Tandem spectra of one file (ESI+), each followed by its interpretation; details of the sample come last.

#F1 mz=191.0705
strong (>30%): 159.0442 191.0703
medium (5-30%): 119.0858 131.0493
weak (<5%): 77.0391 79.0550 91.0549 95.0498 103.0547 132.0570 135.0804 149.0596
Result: The ion is C11H11O3+. tR 2.1 min.
Assigned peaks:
191.0703 = precursor
159.0442 = C10H7O2+ (CH4O lost)
131.0493 = C9H7O+ (C2H4O2 lost)
119.0858 = C9H11+ (C2O3 lost)
103.0547 = C8H7+ (C3H4O3 lost)
95.0498 = C6H7O+ (C5H4O2 lost)

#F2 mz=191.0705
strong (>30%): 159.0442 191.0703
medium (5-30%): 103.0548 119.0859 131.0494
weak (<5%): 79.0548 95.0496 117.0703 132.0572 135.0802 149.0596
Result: The ion is C11H11O3+. tR 2.5 min.
Assigned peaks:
191.0703 = precursor
159.0442 = C10H7O2+ (CH4O lost)
131.0494 = C9H7O+ (C2H4O2 lost)
119.0859 = C9H11+ (C2O3 lost)
103.0548 = C8H7+ (C3H4O3 lost)
95.0496 = C6H7O+ (C5H4O2 lost)

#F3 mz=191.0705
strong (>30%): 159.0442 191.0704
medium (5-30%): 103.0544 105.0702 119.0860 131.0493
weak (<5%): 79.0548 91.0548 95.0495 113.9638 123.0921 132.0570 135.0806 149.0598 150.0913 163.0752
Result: The ion is C11H11O3+. tR 3.6 min.
Assigned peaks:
191.0704 = precursor
159.0442 = C10H7O2+ (CH4O lost)
131.0493 = C9H7O+ (C2H4O2 lost)
119.0860 = C9H11+ (C2O3 lost)
105.0702 = C8H9+ (C3H2O3 lost)
103.0544 = C8H7+ (C3H4O3 lost)
95.0495 = C6H7O+ (C5H4O2 lost)

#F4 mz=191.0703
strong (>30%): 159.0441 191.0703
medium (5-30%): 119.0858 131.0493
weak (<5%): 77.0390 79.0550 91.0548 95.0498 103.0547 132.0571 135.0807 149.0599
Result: The ion is C11H11O3+. tR 2.3 min.
Assigned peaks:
191.0703 = precursor
159.0441 = C10H7O2+ (CH4O lost)
131.0493 = C9H7O+ (C2H4O2 lost)
119.0858 = C9H11+ (C2O3 lost)

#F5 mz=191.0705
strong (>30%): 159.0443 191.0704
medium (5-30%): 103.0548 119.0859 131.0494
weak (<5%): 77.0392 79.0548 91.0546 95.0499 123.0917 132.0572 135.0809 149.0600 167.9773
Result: The ion is C11H11O3+. tR 3.0 min.
Assigned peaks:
191.0704 = precursor
159.0443 = C10H7O2+ (CH4O lost)
131.0494 = C9H7O+ (C2H4O2 lost)
119.0859 = C9H11+ (C2O3 lost)
103.0548 = C8H7+ (C3H4O3 lost)
95.0499 = C6H7O+ (C5H4O2 lost)

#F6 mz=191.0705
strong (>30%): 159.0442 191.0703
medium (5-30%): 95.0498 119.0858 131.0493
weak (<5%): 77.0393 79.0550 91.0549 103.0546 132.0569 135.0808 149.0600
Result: The ion is C11H11O3+. tR 2.4 min.
Assigned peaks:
191.0703 = precursor
159.0442 = C10H7O2+ (CH4O lost)
131.0493 = C9H7O+ (C2H4O2 lost)
119.0858 = C9H11+ (C2O3 lost)
103.0546 = C8H7+ (C3H4O3 lost)
95.0498 = C6H7O+ (C5H4O2 lost)

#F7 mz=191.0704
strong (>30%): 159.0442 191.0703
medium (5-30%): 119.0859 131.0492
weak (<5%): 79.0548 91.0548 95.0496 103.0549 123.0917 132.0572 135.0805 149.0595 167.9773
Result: The ion is C11H11O3+. tR 3.1 min.
Assigned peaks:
191.0703 = precursor
159.0442 = C10H7O2+ (CH4O lost)
131.0492 = C9H7O+ (C2H4O2 lost)
119.0859 = C9H11+ (C2O3 lost)
103.0549 = C8H7+ (C3H4O3 lost)
95.0496 = C6H7O+ (C5H4O2 lost)

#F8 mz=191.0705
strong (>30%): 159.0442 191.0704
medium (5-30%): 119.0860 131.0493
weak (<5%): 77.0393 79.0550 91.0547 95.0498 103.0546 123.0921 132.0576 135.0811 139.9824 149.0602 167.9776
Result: The ion is C11H11O3+. tR 2.9 min.
Assigned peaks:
191.0704 = precursor
159.0442 = C10H7O2+ (CH4O lost)
131.0493 = C9H7O+ (C2H4O2 lost)
119.0860 = C9H11+ (C2O3 lost)
103.0546 = C8H7+ (C3H4O3 lost)
95.0498 = C6H7O+ (C5H4O2 lost)

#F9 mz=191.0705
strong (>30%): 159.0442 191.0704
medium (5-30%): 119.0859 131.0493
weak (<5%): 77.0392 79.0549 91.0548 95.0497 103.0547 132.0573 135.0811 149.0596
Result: The ion is C11H11O3+. tR 1.9 min.
Assigned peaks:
191.0704 = precursor
159.0442 = C10H7O2+ (CH4O lost)
131.0493 = C9H7O+ (C2H4O2 lost)
119.0859 = C9H11+ (C2O3 lost)
103.0547 = C8H7+ (C3H4O3 lost)
95.0497 = C6H7O+ (C5H4O2 lost)

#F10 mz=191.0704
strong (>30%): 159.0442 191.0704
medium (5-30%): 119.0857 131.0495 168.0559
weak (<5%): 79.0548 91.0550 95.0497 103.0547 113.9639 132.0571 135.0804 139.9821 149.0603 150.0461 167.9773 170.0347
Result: The ion is C11H11O3+. tR 3.5 min.
Assigned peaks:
191.0704 = precursor
159.0442 = C10H7O2+ (CH4O lost)
131.0495 = C9H7O+ (C2H4O2 lost)
119.0857 = C9H11+ (C2O3 lost)
103.0547 = C8H7+ (C3H4O3 lost)

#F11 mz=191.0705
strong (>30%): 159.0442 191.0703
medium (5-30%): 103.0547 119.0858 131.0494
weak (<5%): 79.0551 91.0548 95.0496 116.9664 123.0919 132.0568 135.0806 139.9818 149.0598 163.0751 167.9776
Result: The ion is C11H11O3+. tR 3.3 min.
Assigned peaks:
191.0703 = precursor
159.0442 = C10H7O2+ (CH4O lost)
131.0494 = C9H7O+ (C2H4O2 lost)
119.0858 = C9H11+ (C2O3 lost)
103.0547 = C8H7+ (C3H4O3 lost)
95.0496 = C6H7O+ (C5H4O2 lost)
79.0551 = C6H7+

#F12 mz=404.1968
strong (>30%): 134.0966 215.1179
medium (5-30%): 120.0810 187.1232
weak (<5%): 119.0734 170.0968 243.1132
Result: Formula only (level 4): C24H25N3O3, [M+H]+. tR 4.1 min.
Assigned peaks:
215.1179 = C13H15N2O+
187.1232 = C12H15N2+
134.0966 = C9H12N+
120.0810 = C8H10N+

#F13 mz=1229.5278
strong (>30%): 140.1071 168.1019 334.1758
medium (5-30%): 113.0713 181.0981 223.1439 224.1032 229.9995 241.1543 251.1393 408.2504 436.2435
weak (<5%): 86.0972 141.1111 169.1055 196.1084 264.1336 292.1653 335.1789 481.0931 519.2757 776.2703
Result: Unknown. tR 4.7 min.

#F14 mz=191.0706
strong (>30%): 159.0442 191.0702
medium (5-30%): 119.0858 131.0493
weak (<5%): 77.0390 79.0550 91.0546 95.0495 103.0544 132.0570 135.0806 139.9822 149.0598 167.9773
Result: The ion is C11H11O3+. tR 3.4 min.
Assigned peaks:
191.0702 = precursor
159.0442 = C10H7O2+ (CH4O lost)
135.0806 = C9H11O+ (C2O2 lost)
131.0493 = C9H7O+ (C2H4O2 lost)
119.0858 = C9H11+ (C2O3 lost)
103.0544 = C8H7+ (C3H4O3 lost)
95.0495 = C6H7O+ (C5H4O2 lost)
91.0546 = C7H7+
79.0550 = C6H7+

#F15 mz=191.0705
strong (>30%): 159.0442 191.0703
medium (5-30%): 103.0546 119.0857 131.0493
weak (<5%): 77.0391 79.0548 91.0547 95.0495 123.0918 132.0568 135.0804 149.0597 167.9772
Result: The ion is C11H11O3+. tR 3.1 min.
Assigned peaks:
191.0703 = precursor
159.0442 = C10H7O2+ (CH4O lost)
131.0493 = C9H7O+ (C2H4O2 lost)
119.0857 = C9H11+ (C2O3 lost)
103.0546 = C8H7+ (C3H4O3 lost)

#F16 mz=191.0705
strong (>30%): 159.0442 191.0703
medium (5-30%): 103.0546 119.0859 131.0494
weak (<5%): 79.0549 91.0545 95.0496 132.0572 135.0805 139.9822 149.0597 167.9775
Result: The ion is C11H11O3+. tR 2.8 min.
Assigned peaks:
191.0703 = precursor
159.0442 = C10H7O2+ (CH4O lost)
131.0494 = C9H7O+ (C2H4O2 lost)
119.0859 = C9H11+ (C2O3 lost)
103.0546 = C8H7+ (C3H4O3 lost)
95.0496 = C6H7O+ (C5H4O2 lost)
79.0549 = C6H7+

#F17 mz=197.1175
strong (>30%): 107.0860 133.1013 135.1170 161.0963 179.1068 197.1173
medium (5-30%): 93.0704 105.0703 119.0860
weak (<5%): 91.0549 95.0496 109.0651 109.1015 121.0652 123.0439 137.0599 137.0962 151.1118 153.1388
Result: [M+H]+ of Loliolide (C11H16O3); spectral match. CC1(C)CC(O)CC2(C)OC(=O)C=C12. Belongs to Benzofurans. tR 3.4 min.
Assigned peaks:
197.1173 = precursor
179.1068 = C11H15O2+ (H2O lost)
161.0963 = C11H13O+ (2 H2O lost)
151.1118 = C10H15O+ (CH2O2 lost)
137.0962 = C9H13O+ (C2H4O2 lost)
137.0599 = C8H9O2+ (C3H8O lost)
135.1170 = C10H15+ (CH2O3 lost)
133.1013 = C10H13+ (CH2O2 + H2O lost)
123.0439 = C7H7O2+ (C4H10O lost)
121.0652 = C8H9O+ (C3H8O2 lost)
119.0860 = C9H11+ (C2H6O3 lost)
109.1015 = C8H13+ (C3H4O3 lost)
109.0651 = C7H9O+ (C4H8O2 lost)
107.0860 = C8H11+ (C3H6O3 lost)
105.0703 = C8H9+ (C3H8O3 lost)
95.0496 = C6H7O+
93.0704 = C7H9+
91.0549 = C7H7+

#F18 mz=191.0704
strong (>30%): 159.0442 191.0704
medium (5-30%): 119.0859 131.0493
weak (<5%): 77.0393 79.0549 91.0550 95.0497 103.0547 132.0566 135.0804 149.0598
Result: The ion is C11H11O3+. tR 2.3 min.
Assigned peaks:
191.0704 = precursor
159.0442 = C10H7O2+ (CH4O lost)
131.0493 = C9H7O+ (C2H4O2 lost)
119.0859 = C9H11+ (C2O3 lost)
103.0547 = C8H7+ (C3H4O3 lost)
79.0549 = C6H7+

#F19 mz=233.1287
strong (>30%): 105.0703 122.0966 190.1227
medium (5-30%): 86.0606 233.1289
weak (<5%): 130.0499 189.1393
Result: The ion is C13H17N2O2+. tR 3.1 min.
Assigned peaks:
233.1289 = precursor
190.1227 = C12H16NO+ (HNCO lost)
189.1393 = C12H17N2+ (CO2 lost)
122.0966 = C8H12N+
105.0703 = C8H9+
86.0606 = C4H8NO+
Possible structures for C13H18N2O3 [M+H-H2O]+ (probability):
[4-oxo-4-(2-phenylethylamino)butyl]carbamic acid, O=C(O)NCCCC(=O)NCCc1ccccc1, p=0.19
N'-hydroxy-N-(2-phenylethyl)pentanediamide, O=C(CCCC(=O)NCCc1ccccc1)NO, p=0.04
other, p=0.77

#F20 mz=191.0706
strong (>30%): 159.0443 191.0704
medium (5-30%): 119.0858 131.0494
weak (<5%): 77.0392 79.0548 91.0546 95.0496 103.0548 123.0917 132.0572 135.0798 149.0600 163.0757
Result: The ion is C11H11O3+. tR 3.2 min.
Assigned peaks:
191.0704 = precursor
159.0443 = C10H7O2+ (CH4O lost)
131.0494 = C9H7O+ (C2H4O2 lost)
119.0858 = C9H11+ (C2O3 lost)
103.0548 = C8H7+ (C3H4O3 lost)

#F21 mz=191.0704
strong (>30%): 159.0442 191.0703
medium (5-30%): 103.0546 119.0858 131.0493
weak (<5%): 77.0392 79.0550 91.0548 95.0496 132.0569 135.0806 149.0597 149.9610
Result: The ion is C11H11O3+. tR 2.2 min.
Assigned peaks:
191.0703 = precursor
159.0442 = C10H7O2+ (CH4O lost)
131.0493 = C9H7O+ (C2H4O2 lost)
119.0858 = C9H11+ (C2O3 lost)
103.0546 = C8H7+ (C3H4O3 lost)
95.0496 = C6H7O+ (C5H4O2 lost)

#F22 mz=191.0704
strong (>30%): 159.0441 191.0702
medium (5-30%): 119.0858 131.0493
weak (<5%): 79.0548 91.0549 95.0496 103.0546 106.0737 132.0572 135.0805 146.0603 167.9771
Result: The ion is C11H11O3+. tR 2.7 min.
Assigned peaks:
191.0702 = precursor
159.0441 = C10H7O2+ (CH4O lost)
131.0493 = C9H7O+ (C2H4O2 lost)
119.0858 = C9H11+ (C2O3 lost)
103.0546 = C8H7+ (C3H4O3 lost)
95.0496 = C6H7O+ (C5H4O2 lost)

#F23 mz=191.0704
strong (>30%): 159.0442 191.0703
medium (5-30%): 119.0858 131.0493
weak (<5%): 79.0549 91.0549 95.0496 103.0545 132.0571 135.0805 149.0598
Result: The ion is C11H11O3+. tR 2.0 min.
Assigned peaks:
191.0703 = precursor
159.0442 = C10H7O2+ (CH4O lost)
131.0493 = C9H7O+ (C2H4O2 lost)
119.0858 = C9H11+ (C2O3 lost)
103.0545 = C8H7+ (C3H4O3 lost)
95.0496 = C6H7O+ (C5H4O2 lost)

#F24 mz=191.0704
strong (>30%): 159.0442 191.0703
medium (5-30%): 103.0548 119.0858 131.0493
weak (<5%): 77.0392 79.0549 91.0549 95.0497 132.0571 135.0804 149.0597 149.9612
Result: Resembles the [M+H-H2O]+ spectrum of Sinapyl alcohol (COc1cc(C=CCO)cc(OC)c1O, m/z 193.0859); the precursor differs by -H2. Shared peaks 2, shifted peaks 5. Ion formula C11H11O3+. Treat the relationship as a lead only. tR 1.8 min.
Assigned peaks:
191.0703 = precursor
159.0442 = C10H7O2+ (CH4O lost)
149.0597 = C9H9O2+ (C2H2O lost)
135.0804 = C9H11O+ (C2O2 lost)
131.0493 = C9H7O+ (C2H4O2 lost)
119.0858 = C9H11+ (C2O3 lost)
103.0548 = C8H7+ (C3H4O3 lost)
95.0497 = C6H7O+ (C5H4O2 lost)
91.0549 = C7H7+
79.0549 = C6H7+
77.0392 = C6H5+

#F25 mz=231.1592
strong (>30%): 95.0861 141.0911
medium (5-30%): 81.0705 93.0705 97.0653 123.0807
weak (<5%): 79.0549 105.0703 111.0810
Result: Likely formula C12H22O4 ([M+H]+, ion C12H23O4+). tR 3.5 min.
Assigned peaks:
141.0911 = C8H13O2+ (C4H10O2 lost)
123.0807 = C8H11O+
97.0653 = C6H9O+
95.0861 = C7H11+
93.0705 = C7H9+
81.0705 = C6H9+
79.0549 = C6H7+

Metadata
Organism or sample type: Stachytarpheta cayennensis
MS platform: Q Exactive
Run details: extract: methanol-water (4:1); latitude and longitude as deposited: 21.65 N, 158.07 W; method: C18 reverse phase, positive mode, Q Exactive; material: plant
Project: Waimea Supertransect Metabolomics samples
